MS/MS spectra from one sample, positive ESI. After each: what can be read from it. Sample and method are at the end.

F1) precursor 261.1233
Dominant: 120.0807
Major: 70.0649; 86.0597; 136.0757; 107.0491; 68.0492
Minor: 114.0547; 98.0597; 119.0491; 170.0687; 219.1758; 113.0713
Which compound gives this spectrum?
Ion formula C14H17N2O3+; adduct and structure open. Class: Carboxylic acids and derivatives. Eluted at 447 s.
Peaks: m/z 136.0757 C8H10NO+; m/z 120.0807 C8H10N+; m/z 119.0491 C8H7O+; m/z 114.0547 C5H8NO2+; m/z 113.0713 C5H9N2O+; m/z 107.0491 C7H7O+; m/z 98.0597 C5H8NO+; m/z 86.0597 C4H8NO+; m/z 70.0649 C4H8N+; m/z 68.0492 C4H6N+

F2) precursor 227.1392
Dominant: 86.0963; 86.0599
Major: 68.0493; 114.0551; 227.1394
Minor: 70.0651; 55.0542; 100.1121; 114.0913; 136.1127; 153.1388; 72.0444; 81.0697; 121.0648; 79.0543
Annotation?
Level 3: C11H18N2O3 | [M+H]+ | cyclo(L-Leu-L-4-Hyp) or isomer | CC(C)CC1NC(=O)C2CC(O)CN2C1=O. Belongs to Organic acids and derivatives / Carboxylic acids and derivatives. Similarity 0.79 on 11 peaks. Eluted at 450 s.
Peaks: m/z 227.1394 C11H19N2O3+ precursor; m/z 153.1388 C9H17N2+ (C2H2O3 lost); m/z 136.1127 C9H14N+ (C2H5NO3 lost); m/z 114.0913 C6H12NO+; m/z 114.0551 C5H8NO2+; m/z 86.0963 C5H12N+; m/z 86.0599 C4H8NO+; m/z 81.0697 C6H9+; m/z 72.0444 C3H6NO+; m/z 70.0651 C4H8N+; m/z 68.0493 C4H6N+

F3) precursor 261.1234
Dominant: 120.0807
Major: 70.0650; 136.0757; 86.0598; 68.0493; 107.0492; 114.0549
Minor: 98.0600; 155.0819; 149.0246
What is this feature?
Ion formula C14H17N2O3+; adduct and structure open. Class: Carboxylic acids and derivatives. Eluted at 453 s.
Peaks: m/z 155.0819 C7H11N2O2+; m/z 136.0757 C8H10NO+; m/z 120.0807 C8H10N+; m/z 114.0549 C5H8NO2+; m/z 107.0492 C7H7O+; m/z 98.0600 C5H8NO+; m/z 86.0598 C4H8NO+; m/z 70.0650 C4H8N+; m/z 68.0493 C4H6N+

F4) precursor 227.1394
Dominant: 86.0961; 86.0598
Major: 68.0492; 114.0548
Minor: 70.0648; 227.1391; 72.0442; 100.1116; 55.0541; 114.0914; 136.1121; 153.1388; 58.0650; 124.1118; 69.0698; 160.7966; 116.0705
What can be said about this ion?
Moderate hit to cyclo(L-Leu-L-4-Hyp), CC(C)CC1NC(=O)C2CC(O)CN2C1=O; C11H18N2O3 as [M+H]+. The formula is firmer than the structure. Class: Carboxylic acids and derivatives. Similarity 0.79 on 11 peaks. Eluted at 454 s.
Peaks: m/z 227.1391 C11H19N2O3+ precursor; m/z 153.1388 C9H17N2+ (C2H2O3 lost); m/z 136.1121 C9H14N+ (C2H5NO3 lost); m/z 124.1118 C8H14N+; m/z 114.0914 C6H12NO+; m/z 114.0548 C5H8NO2+; m/z 86.0961 C5H12N+; m/z 86.0598 C4H8NO+; m/z 72.0442 C3H6NO+; m/z 70.0648 C4H8N+; m/z 69.0698 C5H9+; m/z 68.0492 C4H6N+; m/z 58.0650 C3H8N+

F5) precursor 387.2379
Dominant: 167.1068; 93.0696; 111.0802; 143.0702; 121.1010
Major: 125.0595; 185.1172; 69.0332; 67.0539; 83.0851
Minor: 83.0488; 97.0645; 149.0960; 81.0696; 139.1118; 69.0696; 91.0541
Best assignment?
Neutral formula C20H34O7 ([M+H]+); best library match 2-[5-[2-[2-[5-(2-hydroxypropyl)oxolan-2-yl]propanoyloxy]propyl]oxolan-2-yl]propanoic acid, SMILES CC(O)CC1CCC(C(C)C(=O)OC(C)CC2CCC(C(C)C(=O)O)O2)O1. Class: Organic acids and derivatives / Carboxylic acids and derivatives. Eluted at 456 s.
Peaks: m/z 185.1172 C10H17O3+; m/z 167.1068 C10H15O2+; m/z 149.0960 C10H13O+; m/z 143.0702 C7H11O3+ from *C1CCC(C(C)C(=O)O)O1; m/z 139.1118 C9H15O+; m/z 125.0595 C7H9O2+; m/z 121.1010 C9H13+; m/z 111.0802 C7H11O+; m/z 97.0645 C6H9O+; m/z 93.0696 C7H9+; m/z 83.0851 C6H11+; m/z 83.0488 C5H7O+; m/z 81.0696 C6H9+; m/z 69.0696 C5H9+; m/z 69.0332 C4H5O+; m/z 67.0539 C5H7+

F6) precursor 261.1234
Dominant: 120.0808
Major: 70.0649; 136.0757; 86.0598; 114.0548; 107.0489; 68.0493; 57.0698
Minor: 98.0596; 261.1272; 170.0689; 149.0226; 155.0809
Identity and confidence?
Ion formula C14H17N2O3+; adduct and structure open. Class: Carboxylic acids and derivatives. Eluted at 459 s.
Peaks: m/z 155.0809 C7H11N2O2+; m/z 149.0226 C8H5O3+; m/z 136.0757 C8H10NO+; m/z 120.0808 C8H10N+; m/z 114.0548 C5H8NO2+; m/z 107.0489 C7H7O+; m/z 98.0596 C5H8NO+; m/z 86.0598 C4H8NO+; m/z 70.0649 C4H8N+; m/z 68.0493 C4H6N+; m/z 57.0698 C4H9+

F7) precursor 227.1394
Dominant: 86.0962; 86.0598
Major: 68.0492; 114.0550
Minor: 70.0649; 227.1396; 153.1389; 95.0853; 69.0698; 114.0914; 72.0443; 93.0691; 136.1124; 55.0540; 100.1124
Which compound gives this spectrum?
C11H18N2O3, [M+H]+: cyclo(L-Leu-L-4-Hyp) or an isomer (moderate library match). CC(C)CC1NC(=O)C2CC(O)CN2C1=O. Belongs to Carboxylic acids and derivatives. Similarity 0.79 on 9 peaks. Eluted at 464 s.
Peaks: m/z 227.1396 C11H19N2O3+ precursor; m/z 153.1389 C9H17N2+ (C2H2O3 lost); m/z 136.1124 C9H14N+ (C2H5NO3 lost); m/z 114.0914 C6H12NO+; m/z 114.0550 C5H8NO2+; m/z 93.0691 C7H9+; m/z 86.0962 C5H12N+; m/z 86.0598 C4H8NO+; m/z 72.0443 C3H6NO+; m/z 70.0649 C4H8N+; m/z 69.0698 C5H9+; m/z 68.0492 C4H6N+

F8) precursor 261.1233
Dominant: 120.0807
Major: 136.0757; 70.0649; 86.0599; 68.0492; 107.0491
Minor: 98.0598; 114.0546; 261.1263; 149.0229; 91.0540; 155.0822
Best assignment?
Likely formula C14H16N2O3 ([M+H]+, ion C14H17N2O3+). Class: Carboxylic acids and derivatives. Eluted at 471 s.
Possible structures for C14H16N2O3 [M+H]+ (probability): cyclo(Phe-4-Hyp), O=C1C(Cc2ccccc2)N=C(O)C2CC(O)CN12: 0.30; cyclo(tyrosyl-prolyl), O=C1NC(Cc2ccc(O)cc2)C(=O)N2CCCC12: 0.27; cyclo(-L-Phe-D-6-Hyp), O=C1C(Cc2ccccc2)N=C(O)C2(O)CCCN12: 0.09; O=C1NC(Cc2ccccc2)C(=O)N2CCC(O)C12: 0.03; something else: 0.31
Peaks: m/z 155.0822 C7H11N2O2+; m/z 149.0229 C8H5O3+; m/z 136.0757 C8H10NO+; m/z 120.0807 C8H10N+; m/z 114.0546 C5H8NO2+; m/z 107.0491 C7H7O+; m/z 98.0598 C5H8NO+; m/z 91.0540 C7H7+; m/z 86.0599 C4H8NO+; m/z 70.0649 C4H8N+; m/z 68.0492 C4H6N+

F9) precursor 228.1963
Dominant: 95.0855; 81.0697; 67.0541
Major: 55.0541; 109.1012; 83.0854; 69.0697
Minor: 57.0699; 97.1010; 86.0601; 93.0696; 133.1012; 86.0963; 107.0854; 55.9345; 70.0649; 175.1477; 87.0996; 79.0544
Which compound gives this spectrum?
Ion formula C13H26NO2+; adduct and structure open. Eluted at 474 s.
Possible structures for C13H25NO2 [M+H]+ (probability): 13-aminotridec-8-enoic acid, NCCCCC=CCCCCCCC(=O)O: 0.23; 12-oxotridecanamide, CC(=O)CCCCCCCCCCC(N)=O: 0.17; something else: 0.60
Peaks: m/z 175.1477 C13H19+ (2 H2O + NH3 lost); m/z 133.1012 C10H13+ (C3H13NO2 lost); m/z 109.1012 C8H13+; m/z 107.0854 C8H11+; m/z 97.1010 C7H13+; m/z 95.0855 C7H11+; m/z 93.0696 C7H9+; m/z 86.0963 C5H12N+; m/z 86.0601 C4H8NO+; m/z 83.0854 C6H11+; m/z 81.0697 C6H9+; m/z 79.0544 C6H7+; m/z 70.0649 C4H8N+; m/z 69.0697 C5H9+; m/z 67.0541 C5H7+; m/z 57.0699 C4H9+; m/z 55.0541 C4H7+

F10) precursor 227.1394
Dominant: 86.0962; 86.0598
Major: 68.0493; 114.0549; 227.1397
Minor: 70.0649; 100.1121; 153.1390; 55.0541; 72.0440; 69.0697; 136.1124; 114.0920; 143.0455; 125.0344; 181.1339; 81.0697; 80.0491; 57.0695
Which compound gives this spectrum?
Formula C11H18N2O3, ion [M+H]+. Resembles cyclo(L-Leu-L-4-Hyp) (C1(O)CC2C(=O)NC(CC(C)C)C(=O)N2C1) but not peak for peak; possibly an isomer. Compound class: Organic acids and derivatives > Carboxylic acids and derivatives. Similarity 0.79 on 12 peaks. Eluted at 474 s.
Peaks: m/z 227.1397 C11H19N2O3+ precursor; m/z 181.1339 C10H17N2O+ (CH2O2 lost); m/z 153.1390 C9H17N2+ (C2H2O3 lost); m/z 136.1124 C9H14N+ (C2H5NO3 lost); m/z 114.0920 C6H12NO+; m/z 114.0549 C5H8NO2+; m/z 86.0962 C5H12N+; m/z 86.0598 C4H8NO+; m/z 81.0697 C6H9+; m/z 80.0491 C5H6N+; m/z 72.0440 C3H6NO+; m/z 70.0649 C4H8N+; m/z 69.0697 C5H9+; m/z 68.0493 C4H6N+

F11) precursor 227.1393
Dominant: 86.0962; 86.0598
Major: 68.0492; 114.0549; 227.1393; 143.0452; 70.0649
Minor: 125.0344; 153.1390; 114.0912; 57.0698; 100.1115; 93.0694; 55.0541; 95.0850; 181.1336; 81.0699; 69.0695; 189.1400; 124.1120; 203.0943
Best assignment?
Formula C11H18N2O3, ion [M+H]+. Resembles cyclo(L-Leu-L-4-Hyp) (CC(C)CC1NC(=O)C2CC(O)CN2C1=O) but not peak for peak; possibly an isomer. Compound class: Organic acids and derivatives > Carboxylic acids and derivatives. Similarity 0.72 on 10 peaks. Eluted at 478 s.
Peaks: m/z 227.1393 C11H19N2O3+ precursor; m/z 181.1336 C10H17N2O+ (CH2O2 lost); m/z 153.1390 C9H17N2+ (C2H2O3 lost); m/z 124.1120 C8H14N+; m/z 114.0912 C6H12NO+; m/z 114.0549 C5H8NO2+; m/z 93.0694 C7H9+; m/z 86.0962 C5H12N+; m/z 86.0598 C4H8NO+; m/z 81.0699 C6H9+; m/z 70.0649 C4H8N+; m/z 69.0695 C5H9+; m/z 68.0492 C4H6N+

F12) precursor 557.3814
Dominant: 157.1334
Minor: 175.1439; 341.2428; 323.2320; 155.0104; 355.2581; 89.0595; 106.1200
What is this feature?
No confident match or formula. Eluted at 486 s.

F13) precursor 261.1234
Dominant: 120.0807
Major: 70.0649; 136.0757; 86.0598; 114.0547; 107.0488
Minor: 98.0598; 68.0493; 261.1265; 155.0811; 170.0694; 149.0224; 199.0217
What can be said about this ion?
Ion formula C14H17N2O3+; adduct and structure open. Class: Carboxylic acids and derivatives. Eluted at 489 s.
Peaks: m/z 155.0811 C7H11N2O2+; m/z 149.0224 C8H5O3+; m/z 136.0757 C8H10NO+; m/z 120.0807 C8H10N+; m/z 114.0547 C5H8NO2+; m/z 107.0488 C7H7O+; m/z 98.0598 C5H8NO+; m/z 86.0598 C4H8NO+; m/z 70.0649 C4H8N+; m/z 68.0493 C4H6N+

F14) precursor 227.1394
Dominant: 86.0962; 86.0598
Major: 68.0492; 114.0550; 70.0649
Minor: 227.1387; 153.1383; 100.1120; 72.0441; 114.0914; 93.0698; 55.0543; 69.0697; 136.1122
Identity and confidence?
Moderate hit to cyclo(L-Leu-L-4-Hyp), CC(C)CC1NC(=O)C2CC(O)CN2C1=O; C11H18N2O3 as [M+H]+. The formula is firmer than the structure. Class: Organic acids and derivatives / Carboxylic acids and derivatives. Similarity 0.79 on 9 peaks. Eluted at 494 s.
Peaks: m/z 227.1387 C11H19N2O3+ precursor; m/z 153.1383 C9H17N2+ (C2H2O3 lost); m/z 136.1122 C9H14N+ (C2H5NO3 lost); m/z 114.0914 C6H12NO+; m/z 114.0550 C5H8NO2+; m/z 93.0698 C7H9+; m/z 86.0962 C5H12N+; m/z 86.0598 C4H8NO+; m/z 72.0441 C3H6NO+; m/z 70.0649 C4H8N+; m/z 69.0697 C5H9+; m/z 68.0492 C4H6N+

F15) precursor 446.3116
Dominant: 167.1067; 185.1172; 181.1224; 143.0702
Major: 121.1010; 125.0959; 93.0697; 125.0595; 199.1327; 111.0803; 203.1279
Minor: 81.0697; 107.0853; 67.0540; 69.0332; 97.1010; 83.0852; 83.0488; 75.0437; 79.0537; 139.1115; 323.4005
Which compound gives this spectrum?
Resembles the [M+NH4]+ spectrum of Bonactin (CCC(O)CC1CCC(C(C)C(=O)OC(C)CC2CCC(C(C)C(=O)O)O2)O1, m/z 418.2799); the precursor differs by +C2H4. 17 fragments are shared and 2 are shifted. So [M+NH4]+ of C23H40O7. Treat the relationship as a lead only. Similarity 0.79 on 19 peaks. Eluted at 496 s.
Peaks: m/z 203.1279 C10H19O4+; m/z 199.1327 C11H19O3+; m/z 185.1172 C10H17O3+; m/z 181.1224 C11H17O2+; m/z 167.1067 C10H15O2+; m/z 143.0702 C7H11O3+; m/z 139.1115 C9H15O+; m/z 125.0959 C8H13O+; m/z 125.0595 C7H9O2+; m/z 121.1010 C9H13+; m/z 111.0803 C7H11O+; m/z 107.0853 C8H11+; m/z 97.1010 C7H13+; m/z 93.0697 C7H9+; m/z 83.0852 C6H11+; m/z 83.0488 C5H7O+; m/z 81.0697 C6H9+; m/z 79.0537 C6H7+

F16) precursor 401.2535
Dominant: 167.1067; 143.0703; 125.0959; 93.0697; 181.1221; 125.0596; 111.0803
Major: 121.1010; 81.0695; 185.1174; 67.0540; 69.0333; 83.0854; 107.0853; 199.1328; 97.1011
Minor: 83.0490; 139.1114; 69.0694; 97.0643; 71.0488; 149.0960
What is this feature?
Likely formula C21H36O7 ([M+H]+, ion C21H37O7+). Class: Carboxylic acids and derivatives. Eluted at 496 s.
Possible structures for C21H36O7 [M+H]+ (probability): Bonactin, CCC(O)CC1CCC(C(C)C(=O)OC(C)CC2CCC(C(C)C(=O)O)O2)O1: 0.46; Feigrisolide C, CCC(O)CC1CCC(O)C(C)C(=O)OC(C)CC2CCC(O2)C(C)C(=O)O1: 0.16; homononactyl nonactate, CCC(CC1CCC(C(C)C(=O)O)O1)OC(=O)C(C)C1CCC(CC(C)O)O1: 0.11; something else: 0.27
Peaks: m/z 199.1328 C11H19O3+; m/z 185.1174 C10H17O3+; m/z 181.1221 C11H17O2+; m/z 167.1067 C10H15O2+; m/z 149.0960 C10H13O+; m/z 143.0703 C7H11O3+; m/z 139.1114 C9H15O+; m/z 125.0959 C8H13O+; m/z 125.0596 C7H9O2+; m/z 121.1010 C9H13+; m/z 111.0803 C7H11O+; m/z 107.0853 C8H11+; m/z 97.1011 C7H13+; m/z 97.0643 C6H9O+; m/z 93.0697 C7H9+; m/z 83.0854 C6H11+; m/z 83.0490 C5H7O+; m/z 81.0695 C6H9+; m/z 71.0488 C4H7O+; m/z 69.0694 C5H9+; m/z 69.0333 C4H5O+; m/z 67.0540 C5H7+

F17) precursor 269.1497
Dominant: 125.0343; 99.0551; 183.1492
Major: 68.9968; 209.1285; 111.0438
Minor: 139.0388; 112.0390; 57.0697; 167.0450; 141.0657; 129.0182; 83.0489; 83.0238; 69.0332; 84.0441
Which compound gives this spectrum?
Likely formula C13H20N2O4 ([M+H]+, ion C13H21N2O4+). Eluted at 497 s.
Peaks: m/z 209.1285 C11H17N2O2+ (C2H4O2 lost); m/z 183.1492 C10H19N2O+ (C3H2O3 lost); m/z 167.0450 C7H7N2O3+; m/z 141.0657 C6H9N2O2+; m/z 139.0388 C7H7O3+; m/z 129.0182 C5H5O4+; m/z 125.0343 C5H5N2O2+; m/z 112.0390 C5H6NO2+; m/z 111.0438 C6H7O2+; m/z 99.0551 C4H7N2O+; m/z 84.0441 C4H6NO+; m/z 83.0489 C5H7O+; m/z 83.0238 C3H3N2O+; m/z 69.0332 C4H5O+; m/z 68.9968 C3HO2+; m/z 57.0697 C4H9+

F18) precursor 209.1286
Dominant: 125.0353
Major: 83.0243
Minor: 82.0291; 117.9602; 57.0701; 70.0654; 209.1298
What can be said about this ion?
Ion formula C11H17N2O2+; adduct and structure open. Eluted at 497 s.
Peaks: m/z 209.1298 C11H17N2O2+ precursor; m/z 125.0353 C5H5N2O2+ (C6H12 lost); m/z 83.0243 C3H3N2O+; m/z 82.0291 C4H4NO+; m/z 70.0654 C4H8N+; m/z 57.0701 C4H9+

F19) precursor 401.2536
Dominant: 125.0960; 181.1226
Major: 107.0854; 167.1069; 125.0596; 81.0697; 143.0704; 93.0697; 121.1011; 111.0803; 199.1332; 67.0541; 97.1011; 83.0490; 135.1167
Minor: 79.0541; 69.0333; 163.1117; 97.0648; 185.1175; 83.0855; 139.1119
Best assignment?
Likely formula C21H36O7 ([M+H]+, ion C21H37O7+). Class: Carboxylic acids and derivatives. Eluted at 500 s.
Possible structures for C21H36O7 [M+H]+ (probability): Bonactin, CCC(O)CC1CCC(C(C)C(=O)OC(C)CC2CCC(C(C)C(=O)O)O2)O1: 0.47; Feigrisolide C, CCC(O)CC1CCC(O)C(C)C(=O)OC(C)CC2CCC(O2)C(C)C(=O)O1: 0.16; homononactyl nonactate, CCC(CC1CCC(C(C)C(=O)O)O1)OC(=O)C(C)C1CCC(CC(C)O)O1: 0.11; something else: 0.26
Peaks: m/z 199.1332 C11H19O3+; m/z 185.1175 C10H17O3+; m/z 181.1226 C11H17O2+; m/z 167.1069 C10H15O2+; m/z 163.1117 C11H15O+; m/z 143.0704 C7H11O3+; m/z 139.1119 C9H15O+; m/z 135.1167 C10H15+; m/z 125.0960 C8H13O+; m/z 125.0596 C7H9O2+; m/z 121.1011 C9H13+; m/z 111.0803 C7H11O+; m/z 107.0854 C8H11+; m/z 97.1011 C7H13+; m/z 97.0648 C6H9O+; m/z 93.0697 C7H9+; m/z 83.0855 C6H11+; m/z 83.0490 C5H7O+; m/z 81.0697 C6H9+; m/z 79.0541 C6H7+; m/z 69.0333 C4H5O+; m/z 67.0541 C5H7+

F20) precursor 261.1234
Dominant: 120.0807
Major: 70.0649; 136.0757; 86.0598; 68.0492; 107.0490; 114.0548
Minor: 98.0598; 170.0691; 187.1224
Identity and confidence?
Ion formula C14H17N2O3+; adduct and structure open. Class: Carboxylic acids and derivatives. Eluted at 500 s.
Peaks: m/z 187.1224 C12H15N2+ (C2H2O3 lost); m/z 136.0757 C8H10NO+; m/z 120.0807 C8H10N+; m/z 114.0548 C5H8NO2+; m/z 107.0490 C7H7O+; m/z 98.0598 C5H8NO+; m/z 86.0598 C4H8NO+; m/z 70.0649 C4H8N+; m/z 68.0492 C4H6N+

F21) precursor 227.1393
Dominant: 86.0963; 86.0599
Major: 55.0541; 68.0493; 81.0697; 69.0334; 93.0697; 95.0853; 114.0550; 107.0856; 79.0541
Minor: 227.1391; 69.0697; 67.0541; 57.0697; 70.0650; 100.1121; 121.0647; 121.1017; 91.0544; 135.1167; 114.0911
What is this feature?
Likely formula C11H18N2O3 ([M+H]+, ion C11H19N2O3+). Class: Carboxylic acids and derivatives. Eluted at 503 s.
Possible structures for C11H18N2O3 [M+H]+ (probability): cyclo(L-Leu-L-4-Hyp), CC(C)CC1NC(=O)C2CC(O)CN2C1=O: 0.06; CC(C)CC1NC(=O)C2C(O)CCN2C1=O: 0.06; CCC(C)C1NC(=O)C2CC(O)CN2C1=O: 0.05; CCC(C)C1NC(=O)C2C(O)CCN2C1=O: 0.05; something else: 0.78
Peaks: m/z 227.1391 C11H19N2O3+ precursor; m/z 135.1167 C10H15+ (CH4N2O3 lost); m/z 121.1017 C9H13+; m/z 121.0647 C8H9O+; m/z 114.0911 C6H12NO+; m/z 114.0550 C5H8NO2+; m/z 107.0856 C8H11+; m/z 100.1121 C6H14N+; m/z 95.0853 C7H11+; m/z 93.0697 C7H9+; m/z 91.0544 C7H7+; m/z 86.0963 C5H12N+; m/z 86.0599 C4H8NO+; m/z 81.0697 C6H9+; m/z 79.0541 C6H7+; m/z 70.0650 C4H8N+; m/z 69.0697 C5H9+; m/z 69.0334 C4H5O+; m/z 68.0493 C4H6N+; m/z 67.0541 C5H7+; m/z 57.0697 C4H9+; m/z 55.0541 C4H7+

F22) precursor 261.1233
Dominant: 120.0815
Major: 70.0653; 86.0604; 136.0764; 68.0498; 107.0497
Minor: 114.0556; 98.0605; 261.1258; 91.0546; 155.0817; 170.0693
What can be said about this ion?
Likely formula C14H16N2O3 ([M+H]+, ion C14H17N2O3+). Class: Carboxylic acids and derivatives. Eluted at 504 s.
Possible structures for C14H16N2O3 [M+H]+ (probability): cyclo(Phe-4-Hyp), O=C1C(Cc2ccccc2)N=C(O)C2CC(O)CN12: 0.30; cyclo(tyrosyl-prolyl), O=C1NC(Cc2ccc(O)cc2)C(=O)N2CCCC12: 0.27; cyclo(-L-Phe-D-6-Hyp), O=C1C(Cc2ccccc2)N=C(O)C2(O)CCCN12: 0.09; O=C1NC(Cc2ccccc2)C(=O)N2CCC(O)C12: 0.03; something else: 0.31
Peaks: m/z 261.1258 C14H17N2O3+ precursor; m/z 155.0817 C7H11N2O2+; m/z 136.0764 C8H10NO+; m/z 120.0815 C8H10N+; m/z 114.0556 C5H8NO2+; m/z 107.0497 C7H7O+; m/z 98.0605 C5H8NO+; m/z 91.0546 C7H7+; m/z 86.0604 C4H8NO+; m/z 70.0653 C4H8N+; m/z 68.0498 C4H6N+

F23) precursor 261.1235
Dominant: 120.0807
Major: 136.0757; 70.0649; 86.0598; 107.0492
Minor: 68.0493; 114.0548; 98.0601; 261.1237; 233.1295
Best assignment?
Likely formula C14H16N2O3 ([M+H]+, ion C14H17N2O3+). Class: Carboxylic acids and derivatives. Eluted at 513 s.
Possible structures for C14H16N2O3 [M+H]+ (probability): cyclo(Phe-4-Hyp), O=C1C(Cc2ccccc2)N=C(O)C2CC(O)CN12: 0.30; cyclo(tyrosyl-prolyl), O=C1NC(Cc2ccc(O)cc2)C(=O)N2CCCC12: 0.27; cyclo(-L-Phe-D-6-Hyp), O=C1C(Cc2ccccc2)N=C(O)C2(O)CCCN12: 0.09; O=C1NC(Cc2ccccc2)C(=O)N2CCC(O)C12: 0.03; something else: 0.31
Peaks: m/z 261.1237 C14H17N2O3+ precursor; m/z 136.0757 C8H10NO+; m/z 120.0807 C8H10N+; m/z 114.0548 C5H8NO2+; m/z 107.0492 C7H7O+; m/z 98.0601 C5H8NO+; m/z 86.0598 C4H8NO+; m/z 70.0649 C4H8N+; m/z 68.0493 C4H6N+

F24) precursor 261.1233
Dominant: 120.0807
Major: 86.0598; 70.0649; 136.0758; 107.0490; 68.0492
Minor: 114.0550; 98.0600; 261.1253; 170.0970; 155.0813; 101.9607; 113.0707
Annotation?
Ion formula C14H17N2O3+; adduct and structure open. Class: Carboxylic acids and derivatives. Eluted at 520 s.
Peaks: m/z 261.1253 C14H17N2O3+ precursor; m/z 170.0970 C12H12N+ (C2H5NO3 lost); m/z 155.0813 C7H11N2O2+; m/z 136.0758 C8H10NO+; m/z 120.0807 C8H10N+; m/z 114.0550 C5H8NO2+; m/z 113.0707 C5H9N2O+; m/z 107.0490 C7H7O+; m/z 98.0600 C5H8NO+; m/z 86.0598 C4H8NO+; m/z 70.0649 C4H8N+; m/z 68.0492 C4H6N+

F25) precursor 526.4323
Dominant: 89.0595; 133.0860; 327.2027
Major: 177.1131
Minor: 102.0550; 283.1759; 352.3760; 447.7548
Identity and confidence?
Likely formula C27H56O8 ([M+NH4]+, ion C27H60NO8+). Class: Organooxygen compounds. Eluted at 527 s.
Possible structures for C27H56O8 [M+NH4]+ (probability): CCCCCCCCCCCCCOCCOCCOCCOCCOCCOCCOCCO: 0.19; CCCCCCCCCCCC(C)OCCOCCOCCOCCOCCOCCOCCO (in silico): 0.10; something else: 0.71
Peaks: m/z 283.1759 C12H27O7+

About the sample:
Organism or sample type: Amycolatopsis japonicum
Instrument: Orbitrap ID-X
Preparation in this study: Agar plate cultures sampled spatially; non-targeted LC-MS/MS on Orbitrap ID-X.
Sample metadata: setting: agar plate
Data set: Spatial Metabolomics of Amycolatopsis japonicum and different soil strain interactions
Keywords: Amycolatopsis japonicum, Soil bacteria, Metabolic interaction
